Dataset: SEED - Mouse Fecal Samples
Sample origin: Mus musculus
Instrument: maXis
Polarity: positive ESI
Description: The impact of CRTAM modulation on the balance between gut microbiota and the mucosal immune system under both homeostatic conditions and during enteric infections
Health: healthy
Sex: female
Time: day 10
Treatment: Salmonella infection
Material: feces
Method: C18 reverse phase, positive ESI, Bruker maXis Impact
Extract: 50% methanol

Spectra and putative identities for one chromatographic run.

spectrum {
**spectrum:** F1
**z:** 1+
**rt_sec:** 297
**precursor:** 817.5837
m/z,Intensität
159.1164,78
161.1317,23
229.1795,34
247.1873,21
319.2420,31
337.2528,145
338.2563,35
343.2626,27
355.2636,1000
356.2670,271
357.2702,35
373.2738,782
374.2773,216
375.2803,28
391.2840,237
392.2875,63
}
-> The ion is C48H81O10+. Class: Steroids and steroid derivatives. Confidence 1.00.
Assigned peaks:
- 159.1164 C12H15+
- 337.2528 C24H33O+
- 355.2636 C24H35O2+
- 373.2738 C24H37O3+
- 391.2840 C24H39O4+
Chance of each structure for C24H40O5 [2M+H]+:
- 0.30 cholic acid, CC(CCC(=O)O)C1CCC2C3C(O)CC4CC(O)CCC4(C)C3CC(O)C12C
- 0.70 something else

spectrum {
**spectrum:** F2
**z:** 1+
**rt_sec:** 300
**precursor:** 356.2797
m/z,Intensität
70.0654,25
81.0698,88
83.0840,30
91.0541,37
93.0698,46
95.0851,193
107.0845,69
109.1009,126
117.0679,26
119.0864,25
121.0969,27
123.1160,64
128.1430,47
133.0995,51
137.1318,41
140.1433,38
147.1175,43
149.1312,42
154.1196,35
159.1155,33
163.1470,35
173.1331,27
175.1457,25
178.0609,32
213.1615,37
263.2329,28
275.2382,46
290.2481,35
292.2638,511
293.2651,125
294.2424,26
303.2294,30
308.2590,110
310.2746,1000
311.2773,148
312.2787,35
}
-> Likely formula C20H37NO4 ([M+H]+, ion C20H38NO4+). Confidence 0.92.
Assigned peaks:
- 81.0698 C6H9+
- 93.0698 C7H9+
- 95.0851 C7H11+
- 107.0845 C8H11+
- 109.1009 C8H13+
- 123.1160 C9H15+
- 128.1430 C8H18N+
- 137.1318 C10H17+
- 149.1312 C11H17+
- 292.2638 C19H34NO+
- 308.2590 C19H34NO2+
- 310.2746 C19H36NO2+
Chance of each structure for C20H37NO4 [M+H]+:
- 0.15 NC(CCCCCCCCC=CCCCCCCCC(=O)O)C(=O)O (in silico)
- 0.11 18-(carboxymethylamino)octadec-9-enoic acid, O=C(O)CCCCCCCC=CCCCCCCCCNCC(=O)O
- 0.74 something else

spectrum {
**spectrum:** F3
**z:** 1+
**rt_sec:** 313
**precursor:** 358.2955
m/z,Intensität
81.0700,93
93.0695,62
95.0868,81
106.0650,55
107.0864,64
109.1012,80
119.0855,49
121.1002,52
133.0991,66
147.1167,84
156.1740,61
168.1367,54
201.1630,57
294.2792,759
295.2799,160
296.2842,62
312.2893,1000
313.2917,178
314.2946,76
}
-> The ion is C20H40NO4+. Confidence 1.00.
Assigned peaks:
- 81.0700 C6H9+
- 93.0695 C7H9+
- 106.0650 C7H8N+
- 109.1012 C8H13+
- 119.0855 C9H11+
- 121.1002 C9H13+
- 147.1167 C11H15+
- 156.1740 C10H22N+
- 168.1367 C10H18NO+
- 294.2792 C19H36NO+
- 312.2893 C19H38NO2+

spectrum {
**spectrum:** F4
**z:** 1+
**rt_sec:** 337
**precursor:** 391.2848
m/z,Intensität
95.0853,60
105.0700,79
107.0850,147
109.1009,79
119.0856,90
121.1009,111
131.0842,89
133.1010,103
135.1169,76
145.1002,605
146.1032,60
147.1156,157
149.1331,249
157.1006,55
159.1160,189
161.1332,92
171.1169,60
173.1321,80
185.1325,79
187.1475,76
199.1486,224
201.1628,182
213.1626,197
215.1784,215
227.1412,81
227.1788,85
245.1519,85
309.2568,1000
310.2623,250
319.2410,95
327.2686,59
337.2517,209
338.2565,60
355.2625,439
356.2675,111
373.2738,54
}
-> C24H38O4, seen as [M+H]+. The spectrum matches 12-Ketolithocholic acid, C1(C(C)CCC(=O)O)CCC2C3CCC4CC(O)CCC4(C)C3CC(=O)C12C (MSI level 2).
Assigned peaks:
- 95.0853 C7H11+
- 105.0700 C8H9+
- 107.0850 C8H11+
- 109.1009 C8H13+
- 119.0856 C9H11+
- 121.1009 C9H13+
- 131.0842 C10H11+
- 133.1010 C10H13+
- 135.1169 C10H15+
- 145.1002 C11H13+
- 147.1156 C11H15+
- 157.1006 C12H13+
- 159.1160 C12H15+
- 171.1169 C13H15+
- 173.1321 C13H17+
- 185.1325 C14H17+
- 187.1475 C14H19+
- 199.1486 C15H19+
- 201.1628 C15H21+
- 213.1626 C16H21+
- 215.1784 C16H23+
- 227.1788 C17H23+
- 245.1519 C16H21O2+
- 309.2568 C23H33+
- 319.2410 C24H31+
- 327.2686 C23H35O+
- 337.2517 C24H33O+
- 355.2625 C24H35O2+
- 373.2738 C24H37O3+

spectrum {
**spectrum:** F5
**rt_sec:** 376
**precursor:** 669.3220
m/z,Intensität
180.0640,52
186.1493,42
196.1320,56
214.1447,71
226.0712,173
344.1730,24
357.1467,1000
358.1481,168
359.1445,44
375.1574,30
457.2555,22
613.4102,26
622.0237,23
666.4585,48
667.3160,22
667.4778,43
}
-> Unknown.

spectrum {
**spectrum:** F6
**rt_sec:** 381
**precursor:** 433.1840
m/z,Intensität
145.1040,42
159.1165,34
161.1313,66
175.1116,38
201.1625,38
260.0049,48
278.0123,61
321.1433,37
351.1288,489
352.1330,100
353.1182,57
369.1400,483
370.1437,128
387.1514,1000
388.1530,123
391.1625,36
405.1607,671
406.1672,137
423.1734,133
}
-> Not annotated.

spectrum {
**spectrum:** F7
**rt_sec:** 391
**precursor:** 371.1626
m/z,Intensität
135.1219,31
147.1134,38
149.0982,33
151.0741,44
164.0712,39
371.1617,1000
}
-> Unassigned.

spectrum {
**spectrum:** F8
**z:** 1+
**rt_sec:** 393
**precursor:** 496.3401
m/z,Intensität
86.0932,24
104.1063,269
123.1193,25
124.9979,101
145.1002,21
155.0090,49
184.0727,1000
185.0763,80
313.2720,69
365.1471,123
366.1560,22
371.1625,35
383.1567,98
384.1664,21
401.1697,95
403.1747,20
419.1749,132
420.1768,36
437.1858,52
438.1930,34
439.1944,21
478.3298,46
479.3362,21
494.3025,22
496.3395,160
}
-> lysophosphatidylcholine; LPC 16:0; C24H50NO7P; [M+H]+.
Assigned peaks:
- 104.1063 C5H14NO+
- 155.0090 C3H8O5P+
- 184.0727 C5H15NO4P+
- 313.2720 C19H37O3+
- 478.3298 C24H49NO6P+
- 496.3395 C24H51NO7P+ (precursor)

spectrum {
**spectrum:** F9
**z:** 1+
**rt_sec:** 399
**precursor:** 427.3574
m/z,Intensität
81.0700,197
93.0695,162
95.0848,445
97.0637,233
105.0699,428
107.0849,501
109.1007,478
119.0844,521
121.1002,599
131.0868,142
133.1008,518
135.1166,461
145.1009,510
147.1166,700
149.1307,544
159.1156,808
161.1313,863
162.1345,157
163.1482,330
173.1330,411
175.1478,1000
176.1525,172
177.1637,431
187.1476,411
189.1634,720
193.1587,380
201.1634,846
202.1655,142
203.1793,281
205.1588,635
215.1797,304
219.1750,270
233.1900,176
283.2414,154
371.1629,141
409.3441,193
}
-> The ion is C29H47O2+. Confidence 1.00.
Assigned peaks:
- 81.0700 C6H9+
- 93.0695 C7H9+
- 95.0848 C7H11+
- 97.0637 C6H9O+
- 105.0699 C8H9+
- 107.0849 C8H11+
- 109.1007 C8H13+
- 119.0844 C9H11+
- 121.1002 C9H13+
- 133.1008 C10H13+
- 135.1166 C10H15+
- 145.1009 C11H13+
- 147.1166 C11H15+
- 159.1156 C12H15+
- 161.1313 C12H17+
- 163.1482 C12H19+
- 175.1478 C13H19+
- 177.1637 C13H21+
- 187.1476 C14H19+
- 189.1634 C14H21+
- 193.1587 C13H21O+
- 201.1634 C15H21+
- 203.1793 C15H23+
- 205.1588 C14H21O+
- 215.1797 C16H23+
- 233.1900 C16H25O+
- 283.2414 C21H31+
- 409.3441 C29H45O+

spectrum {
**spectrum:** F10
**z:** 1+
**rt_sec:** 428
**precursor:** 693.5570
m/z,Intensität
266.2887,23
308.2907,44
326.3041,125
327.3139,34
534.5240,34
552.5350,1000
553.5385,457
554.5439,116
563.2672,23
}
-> [M+H]+ of PE-Cer 35:0;O3, C37H77N2O7P. Confidence 0.92.
Assigned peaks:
- 326.3041 C20H40NO2+
- 552.5350 C35H70NO3+

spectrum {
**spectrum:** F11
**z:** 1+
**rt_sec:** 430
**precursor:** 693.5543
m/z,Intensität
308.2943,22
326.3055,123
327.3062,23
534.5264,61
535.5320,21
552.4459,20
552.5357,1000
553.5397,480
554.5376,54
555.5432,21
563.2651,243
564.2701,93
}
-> [M+H]+ of PE-Cer 35:0;O3, C37H77N2O7P. Confidence 0.91.
Assigned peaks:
- 326.3055 C20H40NO2+
- 552.5357 C35H70NO3+

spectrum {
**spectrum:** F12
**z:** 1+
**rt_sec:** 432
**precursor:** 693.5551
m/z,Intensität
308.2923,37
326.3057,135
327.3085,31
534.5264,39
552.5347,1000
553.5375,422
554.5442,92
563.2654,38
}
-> [M+H]+ of PE-Cer 35:0;O3, C37H77N2O7P. Confidence 0.92.
Assigned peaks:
- 326.3057 C20H40NO2+
- 552.5347 C35H70NO3+

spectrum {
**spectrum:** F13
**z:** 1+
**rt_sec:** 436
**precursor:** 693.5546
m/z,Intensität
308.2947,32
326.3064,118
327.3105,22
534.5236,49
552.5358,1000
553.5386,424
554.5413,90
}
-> [M+H]+ of PE-Cer 35:0;O3, C37H77N2O7P. Confidence 0.92.
Assigned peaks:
- 534.5236 C35H68NO2+
- 552.5358 C35H70NO3+

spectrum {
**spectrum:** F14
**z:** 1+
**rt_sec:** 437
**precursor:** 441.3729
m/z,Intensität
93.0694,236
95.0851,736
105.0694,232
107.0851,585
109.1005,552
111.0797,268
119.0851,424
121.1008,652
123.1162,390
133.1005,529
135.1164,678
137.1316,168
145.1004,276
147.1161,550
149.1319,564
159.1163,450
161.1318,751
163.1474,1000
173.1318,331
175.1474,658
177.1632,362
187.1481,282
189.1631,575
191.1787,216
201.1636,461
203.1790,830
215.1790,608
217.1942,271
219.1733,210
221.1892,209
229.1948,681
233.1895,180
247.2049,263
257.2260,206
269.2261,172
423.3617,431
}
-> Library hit: Soyaspongenol C; C30H48O2; [M+H]+; CC1(C)C=CC2(C)CCC3(C)C(=CCC4C5(C)CCC(O)C(C)(CO)C5CCC43C)C2C1.
Assigned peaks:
- 93.0694 C7H9+
- 95.0851 C7H11+
- 105.0694 C8H9+
- 107.0851 C8H11+
- 109.1005 C8H13+
- 111.0797 C7H11O+
- 119.0851 C9H11+
- 121.1008 C9H13+
- 123.1162 C9H15+
- 133.1005 C10H13+
- 135.1164 C10H15+
- 137.1316 C10H17+
- 145.1004 C11H13+
- 147.1161 C11H15+
- 149.1319 C11H17+
- 159.1163 C12H15+
- 161.1318 C12H17+
- 163.1474 C12H19+
- 173.1318 C13H17+
- 175.1474 C13H19+
- 177.1632 C13H21+
- 187.1481 C14H19+
- 189.1631 C14H21+
- 191.1787 C14H23+
- 201.1636 C15H21+
- 203.1790 C15H23+
- 215.1790 C16H23+
- 217.1942 C16H25+
- 219.1733 C15H23O+
- 221.1892 C15H25O+
- 229.1948 C17H25+
- 233.1895 C16H25O+
- 247.2049 C17H27O+
- 257.2260 C19H29+
- 269.2261 C20H29+
- 423.3617 C30H47O+

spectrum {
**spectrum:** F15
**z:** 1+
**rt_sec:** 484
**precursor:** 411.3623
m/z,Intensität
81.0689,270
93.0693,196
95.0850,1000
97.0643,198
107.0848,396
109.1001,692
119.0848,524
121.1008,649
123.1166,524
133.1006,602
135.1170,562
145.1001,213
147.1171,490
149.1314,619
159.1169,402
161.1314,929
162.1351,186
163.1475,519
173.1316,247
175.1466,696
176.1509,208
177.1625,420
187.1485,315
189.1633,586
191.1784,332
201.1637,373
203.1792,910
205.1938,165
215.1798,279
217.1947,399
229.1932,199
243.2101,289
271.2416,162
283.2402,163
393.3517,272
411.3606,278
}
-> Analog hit: Soyaspongenol C | CC1(C)C=CC2(C)CCC3(C)C(=CCC4C5(C)CCC(O)C(C)(CO)C5CCC43C)C2C1 | [M+H]+ | delta -30.0106 | -CH2O. Formula C29H46O, [M+H]+. The formula is firmer than the structure.
Assigned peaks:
- 81.0689 C6H9+
- 93.0693 C7H9+
- 95.0850 C7H11+
- 107.0848 C8H11+
- 109.1001 C8H13+
- 119.0848 C9H11+
- 121.1008 C9H13+
- 123.1166 C9H15+
- 133.1006 C10H13+
- 135.1170 C10H15+
- 145.1001 C11H13+
- 147.1171 C11H15+
- 149.1314 C11H17+
- 159.1169 C12H15+
- 161.1314 C12H17+
- 163.1475 C12H19+
- 173.1316 C13H17+
- 175.1466 C13H19+
- 177.1625 C13H21+
- 187.1485 C14H19+
- 189.1633 C14H21+
- 191.1784 C14H23+
- 201.1637 C15H21+
- 203.1792 C15H23+
- 215.1798 C16H23+
- 217.1947 C16H25+
- 229.1932 C17H25+
- 283.2402 C21H31+
- 393.3517 C29H45+
- 411.3606 C29H47O+ (precursor)

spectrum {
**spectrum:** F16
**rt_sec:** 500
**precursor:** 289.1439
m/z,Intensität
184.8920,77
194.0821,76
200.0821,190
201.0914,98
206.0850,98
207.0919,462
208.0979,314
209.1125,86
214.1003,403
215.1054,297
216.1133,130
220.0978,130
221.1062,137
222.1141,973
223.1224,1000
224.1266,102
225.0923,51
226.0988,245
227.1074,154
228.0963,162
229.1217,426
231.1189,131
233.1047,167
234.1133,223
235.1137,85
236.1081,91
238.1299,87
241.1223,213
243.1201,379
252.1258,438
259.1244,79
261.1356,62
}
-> Unknown.

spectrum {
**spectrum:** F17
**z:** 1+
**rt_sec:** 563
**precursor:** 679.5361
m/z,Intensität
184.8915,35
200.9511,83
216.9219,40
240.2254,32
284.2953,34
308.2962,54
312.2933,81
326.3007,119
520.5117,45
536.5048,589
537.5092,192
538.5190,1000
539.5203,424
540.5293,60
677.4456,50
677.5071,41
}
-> [M+H]+ of PE-Cer 34:0;O3, C36H75N2O7P. Confidence 0.97.
Assigned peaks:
- 538.5190 C34H68NO3+

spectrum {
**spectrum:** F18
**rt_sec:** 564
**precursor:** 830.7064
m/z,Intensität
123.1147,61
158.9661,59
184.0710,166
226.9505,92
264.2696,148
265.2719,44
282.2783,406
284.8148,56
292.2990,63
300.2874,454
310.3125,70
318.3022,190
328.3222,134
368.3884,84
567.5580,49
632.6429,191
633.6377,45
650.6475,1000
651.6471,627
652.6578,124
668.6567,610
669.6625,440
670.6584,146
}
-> Unknown.
